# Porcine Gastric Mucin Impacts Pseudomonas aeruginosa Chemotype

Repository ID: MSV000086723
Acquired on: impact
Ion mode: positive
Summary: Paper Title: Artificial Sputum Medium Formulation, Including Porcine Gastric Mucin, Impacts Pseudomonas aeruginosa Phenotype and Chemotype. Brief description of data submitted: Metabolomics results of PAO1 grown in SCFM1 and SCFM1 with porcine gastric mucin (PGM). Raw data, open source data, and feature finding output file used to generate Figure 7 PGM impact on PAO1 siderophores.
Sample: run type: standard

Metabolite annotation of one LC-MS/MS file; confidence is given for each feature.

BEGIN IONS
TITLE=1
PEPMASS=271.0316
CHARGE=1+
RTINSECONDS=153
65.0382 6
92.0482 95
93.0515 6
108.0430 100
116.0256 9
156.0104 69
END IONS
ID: [M+H]+ of sulfamethizole (C9H10N4O2S2); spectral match. Cc1nnc(NS(=O)(=O)c2ccc(N)cc2)s1.
Peak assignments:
- 65.0382: C5H5+
- 92.0482: C6H6N+ (piece *c1ccc(N)cc1)
- 108.0430: C6H6NO+
- 156.0104: C6H6NO2S+ (piece *S(=O)(=O)c1ccc(N)cc1)

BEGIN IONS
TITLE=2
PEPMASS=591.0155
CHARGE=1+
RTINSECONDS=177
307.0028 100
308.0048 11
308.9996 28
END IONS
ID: The ion is C20H18Cl2N8NaO4S2+. Likely class: Benzene and substituted derivatives. Estimated probability 0.97.

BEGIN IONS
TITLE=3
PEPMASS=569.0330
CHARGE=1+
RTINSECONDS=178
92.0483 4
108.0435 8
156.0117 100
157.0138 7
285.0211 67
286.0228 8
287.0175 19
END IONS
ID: The ion is C20H19Cl2N8O4S2+. Estimated probability 1.00.
Peak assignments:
- 92.0483: C6H6N+
- 108.0435: C6H6NO+
- 156.0117: C6H6NO2S+

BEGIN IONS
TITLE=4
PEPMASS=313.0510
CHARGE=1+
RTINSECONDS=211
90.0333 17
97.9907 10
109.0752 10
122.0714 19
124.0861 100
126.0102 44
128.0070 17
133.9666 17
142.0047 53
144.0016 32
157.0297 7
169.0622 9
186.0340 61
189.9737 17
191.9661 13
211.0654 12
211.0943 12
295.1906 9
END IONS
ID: C12H14ClN4O2S+; most likely C12H13ClN4O2S as [M+H]+. No structure assigned. Estimated probability 0.97.
Structure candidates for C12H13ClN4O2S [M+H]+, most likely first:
- Cc1cc(C)nc(NS(=O)(=O)c2ccc(N)c(Cl)c2)n1 (30%)
- Cc1cc(C)nc(NS(=O)(=O)c2ccc(N)cc2Cl)n1 (15%)
- Cc1cc(C)nc(NS(=O)(=O)c2ccc(NCl)cc2)n1 (5%)
- Cc1cc(NS(=O)(=O)c2ccc(N)c(Cl)c2)nc(C)n1 (in silico) (4%)
- not listed (46%)
Peak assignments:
- 90.0333: C6H4N+
- 97.9907: C5H3Cl+•
- 109.0752: C6H9N2+
- 122.0714: C6H8N3+
- 124.0861: C6H10N3+
- 126.0102: C6H5ClN+
- 142.0047: C6H5ClNO+
- 211.0654: C10H13NO2S+•

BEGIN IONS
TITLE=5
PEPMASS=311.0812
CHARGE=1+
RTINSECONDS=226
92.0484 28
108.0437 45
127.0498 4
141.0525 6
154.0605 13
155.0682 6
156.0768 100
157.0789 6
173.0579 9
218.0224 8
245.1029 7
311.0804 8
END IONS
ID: [M+H]+ of Sulfadimethoxine (C12H14N4O4S); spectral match. COc1cc(NS(=O)(=O)c2ccc(N)cc2)nc(OC)n1.
Peak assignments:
- 92.0484: C6H6N+ (piece *c1ccc(N)cc1)
- 108.0437: C6H6NO+
- 127.0498: C5H7N2O2+
- 154.0605: C6H8N3O2+ (piece *Nc1cc(OC)nc(OC)n1)
- 156.0768: C6H10N3O2+ (piece *Nc1cc(OC)nc(OC)n1)
- 218.0224: C6H8N3O4S+ (piece *S(=O)(=O)Nc1cc(OC)nc(OC)n1)
- 245.1029: C12H13N4O2+ (loss of H2O2S)
- 311.0804: C12H15N4O4S+ (precursor)

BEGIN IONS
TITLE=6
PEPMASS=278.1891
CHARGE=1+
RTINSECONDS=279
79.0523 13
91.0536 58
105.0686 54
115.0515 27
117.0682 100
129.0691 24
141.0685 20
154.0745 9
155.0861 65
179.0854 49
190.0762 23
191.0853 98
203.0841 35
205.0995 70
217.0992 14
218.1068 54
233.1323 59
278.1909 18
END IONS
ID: The ion is C20H24N+. Likely class: Dibenzocycloheptenes. Estimated probability 1.00.
Peak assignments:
- 91.0536: C7H7+
- 105.0686: C8H9+
- 117.0682: C9H9+
- 129.0691: C10H9+
- 141.0685: C11H9+
- 179.0854: C14H11+ (loss of C6H13N)
- 190.0762: C15H10+•
- 191.0853: C15H11+ (loss of C5H13N)
- 205.0995: C16H13+ (loss of C4H11N)
- 218.1068: C17H14+•
- 233.1323: C18H17+ (loss of C2H7N)
- 278.1909: C20H24N+ (precursor)
